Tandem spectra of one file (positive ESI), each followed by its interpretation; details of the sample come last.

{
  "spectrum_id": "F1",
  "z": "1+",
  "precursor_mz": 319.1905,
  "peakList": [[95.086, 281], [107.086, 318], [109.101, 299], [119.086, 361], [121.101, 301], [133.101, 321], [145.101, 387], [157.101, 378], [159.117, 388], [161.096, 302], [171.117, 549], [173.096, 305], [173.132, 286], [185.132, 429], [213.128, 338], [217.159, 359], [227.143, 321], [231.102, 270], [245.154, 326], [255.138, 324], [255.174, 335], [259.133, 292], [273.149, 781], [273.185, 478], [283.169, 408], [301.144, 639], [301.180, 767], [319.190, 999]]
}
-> Ion formula C19H27O4+; adduct and structure open. Estimated probability 1.00. It comes off at 7.8 min.
Fragment ions: 319.190 precursor | 301.180 C19H25O3+ loss of H2O | 283.169 C19H23O2+ loss of 2 H2O | 273.185 C18H25O2+ loss of CH2O2 | 273.149 C17H21O3+ loss of C2H6O | 259.133 C16H19O3+ loss of C3H8O | 255.174 C18H23O+ loss of CH2O2 + H2O | 255.138 C17H19O2+ loss of C2H8O2 | 245.154 C16H21O2+ loss of C3H6O2 | 231.102 C14H15O3+ loss of C5H12O | 227.143 C16H19O+ loss of C3H8O3 | 217.159 C15H21O+ | 213.128 C15H17O+ | 185.132 C14H17+ | 173.132 C13H17+ | 173.096 C12H13O+ | 171.117 C13H15+ | 161.096 C11H13O+ | 159.117 C12H15+ | 157.101 C12H13+ | 145.101 C11H13+ | 133.101 C10H13+ | 121.101 C9H13+ | 119.086 C9H11+ | 109.101 C8H13+ | 107.086 C8H11+ | 95.086 C7H11+

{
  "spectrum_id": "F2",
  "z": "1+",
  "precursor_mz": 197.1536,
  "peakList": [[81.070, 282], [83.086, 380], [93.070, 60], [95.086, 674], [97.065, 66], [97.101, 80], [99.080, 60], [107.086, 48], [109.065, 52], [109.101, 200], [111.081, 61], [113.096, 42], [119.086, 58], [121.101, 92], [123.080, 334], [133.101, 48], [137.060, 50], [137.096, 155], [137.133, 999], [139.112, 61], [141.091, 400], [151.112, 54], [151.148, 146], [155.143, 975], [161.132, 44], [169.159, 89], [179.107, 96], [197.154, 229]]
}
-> Ion formula C12H21O2+; adduct and structure open. Estimated probability 1.00. It comes off at 7.8 min.
Fragment ions: 197.154 precursor | 169.159 C11H21O+ loss of CO | 161.132 C12H17+ loss of 2 H2O | 155.143 C10H19O+ loss of C2H2O | 151.148 C11H19+ loss of CH2O2 | 151.112 C10H15O+ loss of C2H6O | 141.091 C8H13O2+ loss of C4H8 | 139.112 C9H15O+ loss of C3H6O | 137.133 C10H17+ loss of C2H4O2 | 137.096 C9H13O+ loss of C3H8O | 133.101 C10H13+ loss of C2H8O2 | 123.080 C8H11O+ loss of C4H10O | 121.101 C9H13+ loss of C3H8O2 | 119.086 C9H11+ loss of C3H10O2 | 113.096 C7H13O+ loss of C5H8O | 111.081 C7H11O+ loss of C5H10O | 109.101 C8H13+ loss of C4H8O2 | 109.065 C7H9O+ loss of C5H12O | 107.086 C8H11+ loss of C4H10O2 | 99.080 C6H11O+ loss of C6H10O | 97.101 C7H13+ | 97.065 C6H9O+ | 95.086 C7H11+ | 93.070 C7H9+ | 83.086 C6H11+ | 81.070 C6H9+

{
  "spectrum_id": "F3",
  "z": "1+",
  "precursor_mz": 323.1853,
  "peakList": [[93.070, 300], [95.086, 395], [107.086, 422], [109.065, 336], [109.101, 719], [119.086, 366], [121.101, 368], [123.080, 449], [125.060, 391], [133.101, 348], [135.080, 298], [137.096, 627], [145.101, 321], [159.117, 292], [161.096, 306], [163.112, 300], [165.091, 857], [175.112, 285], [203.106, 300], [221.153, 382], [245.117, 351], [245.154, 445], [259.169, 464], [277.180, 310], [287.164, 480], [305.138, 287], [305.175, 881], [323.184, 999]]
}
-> Ion formula C18H27O5+; adduct and structure open. Estimated probability 1.00. It comes off at 7.8 min.
Fragment ions: 323.184 precursor | 305.175 C18H25O4+ loss of H2O | 287.164 C18H23O3+ loss of 2 H2O | 277.180 C17H25O3+ loss of CH2O2 | 259.169 C17H23O2+ loss of CH2O2 + H2O | 245.154 C16H21O2+ loss of C2H6O3 | 245.117 C15H17O3+ loss of C3H10O2 | 221.153 C14H21O2+ | 203.106 C13H15O2+ | 175.112 C12H15O+ | 165.091 C10H13O2+ | 163.112 C11H15O+ | 161.096 C11H13O+ | 159.117 C12H15+ | 145.101 C11H13+ | 137.096 C9H13O+ | 135.080 C9H11O+ | 133.101 C10H13+ | 125.060 C7H9O2+ | 123.080 C8H11O+ | 121.101 C9H13+ | 119.086 C9H11+ | 109.101 C8H13+ | 109.065 C7H9O+ | 107.086 C8H11+ | 95.086 C7H11+ | 93.070 C7H9+

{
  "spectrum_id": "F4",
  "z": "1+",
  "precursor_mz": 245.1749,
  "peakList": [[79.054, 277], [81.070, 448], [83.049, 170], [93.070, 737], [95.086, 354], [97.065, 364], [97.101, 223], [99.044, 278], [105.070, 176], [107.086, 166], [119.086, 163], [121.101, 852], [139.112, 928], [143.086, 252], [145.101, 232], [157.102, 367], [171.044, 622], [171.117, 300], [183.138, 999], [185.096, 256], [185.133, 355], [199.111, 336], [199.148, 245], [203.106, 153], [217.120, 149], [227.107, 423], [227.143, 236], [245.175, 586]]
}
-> Ion formula C13H25O4+; adduct and structure open. Estimated probability 1.00. It comes off at 7.9 min.
Fragment ions: 245.175 precursor | 183.138 C11H19O2+ loss of C2H6O2 | 157.102 C12H13+ loss of CH12O4 | 145.101 C11H13+ | 143.086 C11H11+ | 139.112 C9H15O+ | 121.101 C9H13+ | 119.086 C9H11+ | 107.086 C8H11+ | 105.070 C8H9+ | 99.044 C5H7O2+ | 97.101 C7H13+ | 97.065 C6H9O+ | 95.086 C7H11+ | 93.070 C7H9+ | 83.049 C5H7O+ | 81.070 C6H9+ | 79.054 C6H7+

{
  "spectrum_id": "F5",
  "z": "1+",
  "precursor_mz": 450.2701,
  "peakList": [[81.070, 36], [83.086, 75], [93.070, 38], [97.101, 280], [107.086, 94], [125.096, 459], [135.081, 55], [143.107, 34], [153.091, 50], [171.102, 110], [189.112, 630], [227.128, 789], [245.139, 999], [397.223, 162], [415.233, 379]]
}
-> Best ion formula, uncertain: C21H40NO9+. It comes off at 7.9 min.
Fragment ions: 415.233 C21H35O8+ loss of H2O + NH3 | 397.223 C21H33O7+ loss of 2 H2O + NH3 | 245.139 C12H21O5+ | 227.128 C12H19O4+ | 189.112 C9H17O4+ | 171.102 C9H15O3+ | 153.091 C9H13O2+ | 135.081 C9H11O+ | 125.096 C8H13O+ | 107.086 C8H11+ | 97.101 C7H13+ | 83.086 C6H11+

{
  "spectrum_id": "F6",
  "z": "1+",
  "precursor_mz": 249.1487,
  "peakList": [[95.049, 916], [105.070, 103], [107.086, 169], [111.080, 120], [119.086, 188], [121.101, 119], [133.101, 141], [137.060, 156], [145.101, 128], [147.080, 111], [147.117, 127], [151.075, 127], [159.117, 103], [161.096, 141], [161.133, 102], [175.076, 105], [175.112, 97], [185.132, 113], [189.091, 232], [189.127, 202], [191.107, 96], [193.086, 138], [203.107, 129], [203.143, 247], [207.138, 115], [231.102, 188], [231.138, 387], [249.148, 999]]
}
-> Ion formula C15H21O3+; adduct and structure open. Estimated probability 1.00. It comes off at 7.8 min.
Fragment ions: 249.148 precursor | 231.138 C15H19O2+ loss of H2O | 207.138 C13H19O2+ loss of C2H2O | 203.143 C14H19O+ loss of CH2O2 | 203.107 C13H15O2+ loss of C2H6O | 193.086 C11H13O3+ loss of C4H8 | 191.107 C12H15O2+ loss of C3H6O | 189.127 C13H17O+ loss of C2H4O2 | 189.091 C12H13O2+ loss of C3H8O | 185.132 C14H17+ loss of CH2O2 + H2O | 175.112 C12H15O+ loss of C3H6O2 | 175.076 C11H11O2+ loss of C4H10O | 161.133 C12H17+ loss of C3H4O3 | 161.096 C11H13O+ loss of C4H8O2 | 159.117 C12H15+ loss of C3H6O3 | 151.075 C9H11O2+ loss of C6H10O | 147.117 C11H15+ | 147.080 C10H11O+ | 145.101 C11H13+ | 137.060 C8H9O2+ | 133.101 C10H13+ | 121.101 C9H13+ | 119.086 C9H11+ | 111.080 C7H11O+ | 107.086 C8H11+ | 105.070 C8H9+ | 95.049 C6H7O+

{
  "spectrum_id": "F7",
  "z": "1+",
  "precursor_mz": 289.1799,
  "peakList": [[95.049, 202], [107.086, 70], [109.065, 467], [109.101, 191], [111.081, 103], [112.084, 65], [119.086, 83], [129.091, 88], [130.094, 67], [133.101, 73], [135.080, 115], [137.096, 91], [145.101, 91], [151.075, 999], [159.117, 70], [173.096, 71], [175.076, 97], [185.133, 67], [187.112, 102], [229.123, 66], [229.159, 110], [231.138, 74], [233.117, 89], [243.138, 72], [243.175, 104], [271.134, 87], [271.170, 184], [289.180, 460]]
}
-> Ion formula C18H25O3+; adduct and structure open. Estimated probability 1.00. It comes off at 7.9 min.
Fragment ions: 289.180 precursor | 271.170 C18H23O2+ loss of H2O | 243.175 C17H23O+ loss of CH2O2 | 243.138 C16H19O2+ loss of C2H6O | 233.117 C14H17O3+ loss of C4H8 | 231.138 C15H19O2+ loss of C3H6O | 229.159 C16H21O+ loss of C2H4O2 | 229.123 C15H17O2+ loss of C3H8O | 187.112 C13H15O+ | 185.133 C14H17+ | 175.076 C11H11O2+ | 173.096 C12H13O+ | 159.117 C12H15+ | 151.075 C9H11O2+ | 145.101 C11H13+ | 137.096 C9H13O+ | 135.080 C9H11O+ | 133.101 C10H13+ | 129.091 C7H13O2+ | 119.086 C9H11+ | 111.081 C7H11O+ | 109.101 C8H13+ | 109.065 C7H9O+ | 107.086 C8H11+ | 95.049 C6H7O+

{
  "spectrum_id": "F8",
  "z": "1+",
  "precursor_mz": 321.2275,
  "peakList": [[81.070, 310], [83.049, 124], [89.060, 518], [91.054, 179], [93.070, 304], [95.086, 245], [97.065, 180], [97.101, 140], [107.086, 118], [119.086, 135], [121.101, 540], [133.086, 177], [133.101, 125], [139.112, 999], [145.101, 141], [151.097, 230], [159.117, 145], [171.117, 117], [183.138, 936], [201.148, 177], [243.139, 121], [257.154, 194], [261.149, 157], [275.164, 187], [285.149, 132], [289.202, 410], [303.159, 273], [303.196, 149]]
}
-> Ion C16H33O6+, likely [M+H]+ of C16H32O6; structure open. Estimated probability 0.98. It comes off at 8.1 min.
Fragment ions: 289.202 C15H29O5+ loss of CH4O | 201.148 C11H21O3+ | 171.117 C13H15+ | 159.117 C12H15+ | 151.097 C6H15O4+ | 145.101 C11H13+ | 139.112 C9H15O+ | 133.101 C10H13+ | 133.086 C6H13O3+ | 121.101 C9H13+ | 119.086 C9H11+ | 107.086 C8H11+ | 97.101 C7H13+ | 97.065 C6H9O+ | 95.086 C7H11+ | 93.070 C7H9+ | 91.054 C7H7+ | 89.060 C4H9O2+ | 83.049 C5H7O+ | 81.070 C6H9+

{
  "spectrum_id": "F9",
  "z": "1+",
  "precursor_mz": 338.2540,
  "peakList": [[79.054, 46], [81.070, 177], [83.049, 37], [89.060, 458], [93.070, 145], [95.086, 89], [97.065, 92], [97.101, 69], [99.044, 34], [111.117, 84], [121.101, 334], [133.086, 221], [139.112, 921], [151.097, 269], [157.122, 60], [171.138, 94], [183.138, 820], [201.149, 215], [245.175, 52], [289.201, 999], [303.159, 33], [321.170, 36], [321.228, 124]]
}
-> Ion C16H36NO6+, likely [M+NH4]+ of C16H32O6; structure open. Likely class: Fatty Acyls. Estimated probability 1.00. It comes off at 8.0 min.
Fragment ions: 321.228 C16H33O6+ loss of NH3 | 289.201 C15H29O5+ loss of CH7NO | 245.175 C13H25O4+ loss of C3H11NO2 | 183.138 C11H19O2+ | 171.138 C10H19O2+ | 157.122 C9H17O2+ | 151.097 C6H15O4+ | 139.112 C9H15O+ | 133.086 C6H13O3+ | 121.101 C9H13+ | 111.117 C8H15+ | 97.101 C7H13+ | 97.065 C6H9O+ | 95.086 C7H11+ | 93.070 C7H9+ | 89.060 C4H9O2+ | 81.070 C6H9+ | 79.054 C6H7+

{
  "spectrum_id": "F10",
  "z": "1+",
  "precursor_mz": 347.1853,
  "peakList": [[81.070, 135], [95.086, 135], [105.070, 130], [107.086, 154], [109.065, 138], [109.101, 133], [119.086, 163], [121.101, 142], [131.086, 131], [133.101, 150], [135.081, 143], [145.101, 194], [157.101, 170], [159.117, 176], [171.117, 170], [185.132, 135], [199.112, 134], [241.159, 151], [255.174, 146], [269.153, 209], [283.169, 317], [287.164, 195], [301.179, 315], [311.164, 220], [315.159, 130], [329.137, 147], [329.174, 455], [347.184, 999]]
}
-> Ion formula C20H27O5+; adduct and structure open. Estimated probability 1.00. It comes off at 7.8 min.
Fragment ions: 347.184 precursor | 329.174 C20H25O4+ loss of H2O | 315.159 C19H23O4+ loss of CH4O | 311.164 C20H23O3+ loss of 2 H2O | 301.179 C19H25O3+ loss of CH2O2 | 287.164 C18H23O3+ loss of C2H4O2 | 283.169 C19H23O2+ loss of CH2O2 + H2O | 269.153 C18H21O2+ loss of C2H6O3 | 255.174 C18H23O+ loss of C2H4O4 | 241.159 C17H21O+ | 199.112 C14H15O+ | 185.132 C14H17+ | 171.117 C13H15+ | 159.117 C12H15+ | 157.101 C12H13+ | 145.101 C11H13+ | 135.081 C9H11O+ | 133.101 C10H13+ | 131.086 C10H11+ | 121.101 C9H13+ | 119.086 C9H11+ | 109.101 C8H13+ | 109.065 C7H9O+ | 107.086 C8H11+ | 105.070 C8H9+ | 95.086 C7H11+ | 81.070 C6H9+

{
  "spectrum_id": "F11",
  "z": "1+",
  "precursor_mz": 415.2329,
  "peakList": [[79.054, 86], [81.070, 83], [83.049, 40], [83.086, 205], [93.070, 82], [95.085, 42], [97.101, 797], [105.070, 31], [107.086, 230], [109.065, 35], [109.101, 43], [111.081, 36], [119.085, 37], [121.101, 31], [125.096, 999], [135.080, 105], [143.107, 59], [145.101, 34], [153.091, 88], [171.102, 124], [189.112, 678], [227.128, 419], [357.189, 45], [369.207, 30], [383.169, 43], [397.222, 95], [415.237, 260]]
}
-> Ion formula C21H35O8+; adduct and structure open. Estimated probability 0.94. It comes off at 7.9 min.
Fragment ions: 415.237 precursor | 397.222 C21H33O7+ loss of H2O | 227.128 C12H19O4+ | 189.112 C9H17O4+ | 171.102 C9H15O3+ | 153.091 C9H13O2+ | 143.107 C8H15O2+ | 135.080 C9H11O+ | 125.096 C8H13O+ | 109.101 C8H13+ | 107.086 C8H11+ | 97.101 C7H13+ | 95.085 C7H11+ | 93.070 C7H9+ | 83.086 C6H11+ | 83.049 C5H7O+ | 81.070 C6H9+ | 79.054 C6H7+

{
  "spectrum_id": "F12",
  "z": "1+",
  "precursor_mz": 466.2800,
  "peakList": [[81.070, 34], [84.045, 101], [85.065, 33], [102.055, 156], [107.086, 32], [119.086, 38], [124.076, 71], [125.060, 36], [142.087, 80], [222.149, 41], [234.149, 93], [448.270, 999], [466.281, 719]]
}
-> Ion formula C25H40NO7+; adduct and structure open. Estimated probability 1.00. It comes off at 8.0 min.
Fragment ions: 466.281 precursor | 448.270 C25H38NO6+ loss of H2O | 234.149 C14H20NO2+ | 222.149 C13H20NO2+ | 142.087 C7H12NO2+ | 124.076 C7H10NO+ | 102.055 C4H8NO2+ | 84.045 C4H6NO+

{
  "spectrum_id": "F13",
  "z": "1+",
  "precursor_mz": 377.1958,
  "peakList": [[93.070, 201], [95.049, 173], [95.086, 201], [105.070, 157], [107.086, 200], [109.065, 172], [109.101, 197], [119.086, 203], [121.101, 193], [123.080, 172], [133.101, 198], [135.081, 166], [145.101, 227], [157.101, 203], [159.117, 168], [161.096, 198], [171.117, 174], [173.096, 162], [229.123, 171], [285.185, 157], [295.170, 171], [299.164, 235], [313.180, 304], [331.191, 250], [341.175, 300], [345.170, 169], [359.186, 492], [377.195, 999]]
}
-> Ion formula C21H29O6+; adduct and structure open. Likely class: Prenol lipids. Estimated probability 1.00. It comes off at 7.9 min.
Fragment ions: 377.195 precursor | 359.186 C21H27O5+ loss of H2O | 345.170 C20H25O5+ loss of CH4O | 341.175 C21H25O4+ loss of 2 H2O | 331.191 C20H27O4+ loss of CH2O2 | 313.180 C20H25O3+ loss of CH2O2 + H2O | 299.164 C19H23O3+ loss of C2H6O3 | 295.170 C20H23O2+ loss of CH6O4 | 285.185 C19H25O2+ loss of C2H4O4 | 229.123 C15H17O2+ | 173.096 C12H13O+ | 171.117 C13H15+ | 161.096 C11H13O+ | 159.117 C12H15+ | 157.101 C12H13+ | 145.101 C11H13+ | 135.081 C9H11O+ | 133.101 C10H13+ | 123.080 C8H11O+ | 121.101 C9H13+ | 119.086 C9H11+ | 109.101 C8H13+ | 109.065 C7H9O+ | 107.086 C8H11+ | 105.070 C8H9+ | 95.086 C7H11+ | 95.049 C6H7O+ | 93.070 C7H9+

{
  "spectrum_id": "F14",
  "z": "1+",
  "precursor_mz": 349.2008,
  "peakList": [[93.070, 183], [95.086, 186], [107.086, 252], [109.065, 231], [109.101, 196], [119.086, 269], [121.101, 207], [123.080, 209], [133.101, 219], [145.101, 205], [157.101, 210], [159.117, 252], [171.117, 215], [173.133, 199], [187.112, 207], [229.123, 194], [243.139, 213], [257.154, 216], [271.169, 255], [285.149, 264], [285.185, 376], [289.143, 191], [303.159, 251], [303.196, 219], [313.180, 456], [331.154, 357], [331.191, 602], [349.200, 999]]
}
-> Ion formula C20H29O5+; adduct and structure open. Estimated probability 1.00. It comes off at 7.8 min.
Fragment ions: 349.200 precursor | 331.191 C20H27O4+ loss of H2O | 313.180 C20H25O3+ loss of 2 H2O | 303.196 C19H27O3+ loss of CH2O2 | 303.159 C18H23O4+ loss of C2H6O | 289.143 C17H21O4+ loss of C3H8O | 285.185 C19H25O2+ loss of CH2O2 + H2O | 285.149 C18H21O3+ loss of C2H8O2 | 271.169 C18H23O2+ loss of C2H6O3 | 257.154 C17H21O2+ loss of C3H8O3 | 243.139 C16H19O2+ | 229.123 C15H17O2+ | 187.112 C13H15O+ | 173.133 C13H17+ | 171.117 C13H15+ | 159.117 C12H15+ | 157.101 C12H13+ | 145.101 C11H13+ | 133.101 C10H13+ | 123.080 C8H11O+ | 121.101 C9H13+ | 119.086 C9H11+ | 109.101 C8H13+ | 109.065 C7H9O+ | 107.086 C8H11+ | 95.086 C7H11+ | 93.070 C7H9+

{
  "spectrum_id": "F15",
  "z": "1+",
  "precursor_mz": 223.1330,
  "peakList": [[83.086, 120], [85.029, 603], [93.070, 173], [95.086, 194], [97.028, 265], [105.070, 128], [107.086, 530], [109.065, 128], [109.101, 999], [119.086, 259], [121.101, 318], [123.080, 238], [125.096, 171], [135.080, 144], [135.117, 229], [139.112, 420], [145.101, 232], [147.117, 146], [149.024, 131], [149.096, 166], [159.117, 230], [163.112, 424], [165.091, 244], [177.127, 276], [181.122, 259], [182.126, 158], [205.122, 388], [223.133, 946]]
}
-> Ion formula C13H19O3+; adduct and structure open. Estimated probability 1.00. It comes off at 7.9 min.
Fragment ions: 223.133 precursor | 205.122 C13H17O2+ loss of H2O | 181.122 C11H17O2+ loss of C2H2O | 177.127 C12H17O+ loss of CH2O2 | 165.091 C10H13O2+ loss of C3H6O | 163.112 C11H15O+ loss of C2H4O2 | 159.117 C12H15+ loss of CH2O2 + H2O | 149.096 C10H13O+ loss of C3H6O2 | 147.117 C11H15+ loss of C2H4O3 | 145.101 C11H13+ loss of C2H6O3 | 139.112 C9H15O+ loss of C4H4O2 | 135.117 C10H15+ loss of C3H4O3 | 135.080 C9H11O+ loss of C4H8O2 | 125.096 C8H13O+ loss of C5H6O2 | 123.080 C8H11O+ | 121.101 C9H13+ | 119.086 C9H11+ | 109.101 C8H13+ | 109.065 C7H9O+ | 107.086 C8H11+ | 105.070 C8H9+ | 97.028 C5H5O2+ | 95.086 C7H11+ | 93.070 C7H9+ | 85.029 C4H5O2+ | 83.086 C6H11+

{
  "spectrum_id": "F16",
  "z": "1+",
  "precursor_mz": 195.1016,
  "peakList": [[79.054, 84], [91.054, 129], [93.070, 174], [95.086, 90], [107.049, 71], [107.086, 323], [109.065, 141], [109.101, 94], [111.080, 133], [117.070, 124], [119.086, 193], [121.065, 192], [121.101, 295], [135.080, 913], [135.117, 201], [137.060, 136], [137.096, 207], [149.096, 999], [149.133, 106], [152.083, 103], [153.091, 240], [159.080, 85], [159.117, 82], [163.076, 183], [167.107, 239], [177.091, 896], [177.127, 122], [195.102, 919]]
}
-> Ion C11H15O3+, likely [M+H]+ of C11H14O3; structure open. Estimated probability 0.88. It comes off at 7.9 min.
Fragment ions: 195.102 precursor | 177.091 C11H13O2+ loss of H2O | 167.107 C10H15O2+ loss of CO | 163.076 C10H11O2+ loss of CH4O | 159.080 C11H11O+ loss of 2 H2O | 153.091 C9H13O2+ loss of C2H2O | 152.083 C9H12O2+• | 149.096 C10H13O+ loss of CH2O2 | 137.096 C9H13O+ loss of C2H2O2 | 137.060 C8H9O2+ loss of C3H6O | 135.080 C9H11O+ loss of C2H4O2 | 121.101 C9H13+ loss of C2H2O3 | 121.065 C8H9O+ loss of C3H6O2 | 119.086 C9H11+ loss of C2H4O3 | 117.070 C9H9+ loss of C2H6O3 | 111.080 C7H11O+ loss of C4H4O2 | 109.101 C8H13+ loss of C3H2O3 | 109.065 C7H9O+ loss of C4H6O2 | 107.086 C8H11+ loss of C3H4O3 | 107.049 C7H7O+ loss of C4H8O2 | 95.086 C7H11+ | 93.070 C7H9+ | 91.054 C7H7+ | 79.054 C6H7+

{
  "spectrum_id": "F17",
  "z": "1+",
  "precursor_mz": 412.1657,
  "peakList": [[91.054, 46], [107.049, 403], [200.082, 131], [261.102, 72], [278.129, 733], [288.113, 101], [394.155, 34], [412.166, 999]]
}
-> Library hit: Coelenteramide; C25H21N3O3; [M+H]+; O=C(Cc1ccc(O)cc1)Nc1ncc(-c2ccc(O)cc2)nc1Cc1ccccc1. Belongs to Benzene and substituted derivatives. It comes off at 8.0 min.
Fragment ions: 412.166 precursor | 394.155 C25H20N3O2+ loss of H2O | 288.113 C18H14N3O+ | 278.129 C17H16N3O+ | 261.102 C17H13N2O+ | 200.082 C11H10N3O+ | 107.049 C7H7O+ hydroxybenzyl | 91.054 C7H7+ benzyl/tropylium

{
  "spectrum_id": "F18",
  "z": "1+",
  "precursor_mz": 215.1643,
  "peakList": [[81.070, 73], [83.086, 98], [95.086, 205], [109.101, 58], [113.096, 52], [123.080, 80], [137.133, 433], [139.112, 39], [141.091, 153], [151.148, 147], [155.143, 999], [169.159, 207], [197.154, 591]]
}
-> Ion C12H23O3+, likely [M+H]+ of C12H22O3; structure open. Estimated probability 0.97. It comes off at 7.8 min.
Fragment ions: 197.154 C12H21O2+ loss of H2O | 169.159 C11H21O+ loss of CH2O2 | 155.143 C10H19O+ loss of C2H4O2 | 151.148 C11H19+ loss of CH2O2 + H2O | 141.091 C8H13O2+ loss of C4H10O | 137.133 C10H17+ loss of C2H6O3 | 113.096 C7H13O+ | 109.101 C8H13+ | 95.086 C7H11+ | 83.086 C6H11+ | 81.070 C6H9+

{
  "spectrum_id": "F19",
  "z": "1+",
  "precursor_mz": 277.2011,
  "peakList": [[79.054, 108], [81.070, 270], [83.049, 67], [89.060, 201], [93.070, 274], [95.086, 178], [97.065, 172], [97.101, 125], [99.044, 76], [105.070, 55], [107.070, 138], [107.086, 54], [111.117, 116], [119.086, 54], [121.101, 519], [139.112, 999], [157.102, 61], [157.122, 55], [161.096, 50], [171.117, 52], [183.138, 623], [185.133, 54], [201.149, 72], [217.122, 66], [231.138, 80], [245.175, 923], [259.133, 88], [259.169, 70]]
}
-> Ion C14H29O5+, likely [M+H]+ of C14H28O5; structure open. Likely class: Fatty Acyls. Estimated probability 1.00. It comes off at 7.9 min.
Fragment ions: 245.175 C13H25O4+ loss of CH4O | 201.149 C11H21O3+ loss of C3H8O2 | 183.138 C11H19O2+ loss of C3H10O3 | 161.096 C11H13O+ | 157.122 C9H17O2+ | 139.112 C9H15O+ | 121.101 C9H13+ | 119.086 C9H11+ | 111.117 C8H15+ | 107.086 C8H11+ | 107.070 C4H11O3+ | 105.070 C8H9+ | 99.044 C5H7O2+ | 97.101 C7H13+ | 97.065 C6H9O+ | 95.086 C7H11+ | 93.070 C7H9+ | 89.060 C4H9O2+ | 83.049 C5H7O+ | 81.070 C6H9+ | 79.054 C6H7+

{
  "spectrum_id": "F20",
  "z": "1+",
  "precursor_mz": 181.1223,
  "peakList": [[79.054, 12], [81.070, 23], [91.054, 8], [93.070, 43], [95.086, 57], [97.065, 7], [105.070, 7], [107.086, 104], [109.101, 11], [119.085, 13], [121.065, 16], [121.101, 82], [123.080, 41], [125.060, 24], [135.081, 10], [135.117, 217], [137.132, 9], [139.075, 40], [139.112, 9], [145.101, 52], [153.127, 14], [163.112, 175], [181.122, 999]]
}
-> [M+H]+, C11H16O2, CC1(C)CCCC2(C)OC(=O)C=C12, Dihydroactinidiolide [level 2] No standard was run, so an isomer is possible. (Organoheterocyclic compounds / Benzofurans) Co-elutes with F15, which gives this ion as a fragment: possibly formed in the source. It comes off at 7.8 min.
Fragment ions: 181.122 precursor | 163.112 C11H15O+ loss of H2O | 153.127 C10H17O+ loss of CO | 145.101 C11H13+ loss of 2 H2O | 139.075 C8H11O2+ loss of C3H6 | 137.132 C10H17+ loss of CO2 | 135.117 C10H15+ loss of CH2O2 | 125.060 C7H9O2+ loss of C4H8 | 123.080 C8H11O+ loss of C3H6O | 121.101 C9H13+ loss of C2H4O2 | 121.065 C8H9O+ loss of C3H8O | 119.085 C9H11+ loss of C2H6O2 | 109.101 C8H13+ loss of C3H4O2 | 107.086 C8H11+ loss of C3H6O2 | 105.070 C8H9+ loss of C3H8O2 | 97.065 C6H9O+ loss of C5H8O | 95.086 C7H11+ loss of C4H6O2 | 93.070 C7H9+ loss of C4H8O2 | 91.054 C7H7+ loss of C4H10O2 | 81.070 C6H9+ | 79.054 C6H7+

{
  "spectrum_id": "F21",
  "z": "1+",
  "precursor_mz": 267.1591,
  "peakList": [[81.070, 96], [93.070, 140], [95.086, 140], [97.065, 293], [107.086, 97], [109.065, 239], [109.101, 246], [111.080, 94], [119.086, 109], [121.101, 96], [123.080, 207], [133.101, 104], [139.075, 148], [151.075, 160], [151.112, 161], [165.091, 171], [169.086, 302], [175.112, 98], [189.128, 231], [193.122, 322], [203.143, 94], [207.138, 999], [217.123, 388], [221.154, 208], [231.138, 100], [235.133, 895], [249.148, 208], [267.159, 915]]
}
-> Ion formula C15H23O4+; adduct and structure open. Estimated probability 1.00. It comes off at 7.8 min.
Fragment ions: 267.159 precursor | 249.148 C15H21O3+ loss of H2O | 235.133 C14H19O3+ loss of CH4O | 231.138 C15H19O2+ loss of 2 H2O | 221.154 C14H21O2+ loss of CH2O2 | 217.123 C14H17O2+ loss of CH6O2 | 207.138 C13H19O2+ loss of C2H4O2 | 203.143 C14H19O+ loss of CH2O2 + H2O | 193.122 C12H17O2+ loss of C3H6O2 | 189.128 C13H17O+ loss of C2H6O3 | 175.112 C12H15O+ loss of C3H8O3 | 169.086 C9H13O3+ loss of C6H10O | 165.091 C10H13O2+ | 151.112 C10H15O+ | 151.075 C9H11O2+ | 139.075 C8H11O2+ | 133.101 C10H13+ | 123.080 C8H11O+ | 121.101 C9H13+ | 119.086 C9H11+ | 111.080 C7H11O+ | 109.101 C8H13+ | 109.065 C7H9O+ | 107.086 C8H11+ | 97.065 C6H9O+ | 95.086 C7H11+ | 93.070 C7H9+ | 81.070 C6H9+

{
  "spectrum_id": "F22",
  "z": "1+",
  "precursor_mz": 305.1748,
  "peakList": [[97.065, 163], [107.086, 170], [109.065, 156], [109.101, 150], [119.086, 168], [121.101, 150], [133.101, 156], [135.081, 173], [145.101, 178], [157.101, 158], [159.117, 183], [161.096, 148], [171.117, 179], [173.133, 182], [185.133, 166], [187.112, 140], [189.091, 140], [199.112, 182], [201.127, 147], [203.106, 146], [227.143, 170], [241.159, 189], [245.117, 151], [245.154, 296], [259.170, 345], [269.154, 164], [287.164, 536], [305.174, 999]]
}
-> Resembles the [M+H]+ spectrum of parthenolide (C=C1C(=O)OC2C1CCC(C)=CCCC1(C)OC21, m/z 249.1485); the precursor differs by +C3H4O. Formula C18H24O4, [M+H]+. The formula is firmer than the structure. It comes off at 7.8 min.
Fragment ions: 305.174 precursor | 287.164 C18H23O3+ loss of H2O | 269.154 C18H21O2+ loss of 2 H2O | 259.170 C17H23O2+ loss of CH2O2 | 245.154 C16H21O2+ loss of C2H4O2 | 245.117 C15H17O3+ loss of C3H8O | 241.159 C17H21O+ loss of CH2O2 + H2O | 227.143 C16H19O+ loss of C2H6O3 | 203.106 C13H15O2+ | 201.127 C14H17O+ | 199.112 C14H15O+ | 189.091 C12H13O2+ | 187.112 C13H15O+ | 185.133 C14H17+ | 171.117 C13H15+ | 161.096 C11H13O+ | 159.117 C12H15+ | 157.101 C12H13+ | 145.101 C11H13+ | 135.081 C9H11O+ | 133.101 C10H13+ | 121.101 C9H13+ | 119.086 C9H11+ | 109.101 C8H13+ | 109.065 C7H9O+ | 107.086 C8H11+

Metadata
Source given for the study: environmental samples
Mass spectrometer: Q Exactive
Preparation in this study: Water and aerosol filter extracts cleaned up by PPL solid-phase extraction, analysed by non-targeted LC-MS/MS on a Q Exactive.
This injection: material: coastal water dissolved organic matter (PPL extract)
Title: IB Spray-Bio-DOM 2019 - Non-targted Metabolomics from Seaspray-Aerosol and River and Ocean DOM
